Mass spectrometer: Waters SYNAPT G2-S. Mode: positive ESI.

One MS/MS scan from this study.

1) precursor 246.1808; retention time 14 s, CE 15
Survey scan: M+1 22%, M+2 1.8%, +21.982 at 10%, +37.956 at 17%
strong (>30%): 100.0761 [C5H10NO+] 117.1024 [C5H13N2O+] 246.1821 [C11H24N3O3+ (precursor)]
medium (5-30%): 118.0882 128.0709 [C6H10NO2+] 159.1008 160.1127 169.0968 [C8H13N2O2+ loss of C3H11NO] 174.1261 186.1262
Assignment: Ion formula probably C11H24N3O3+.
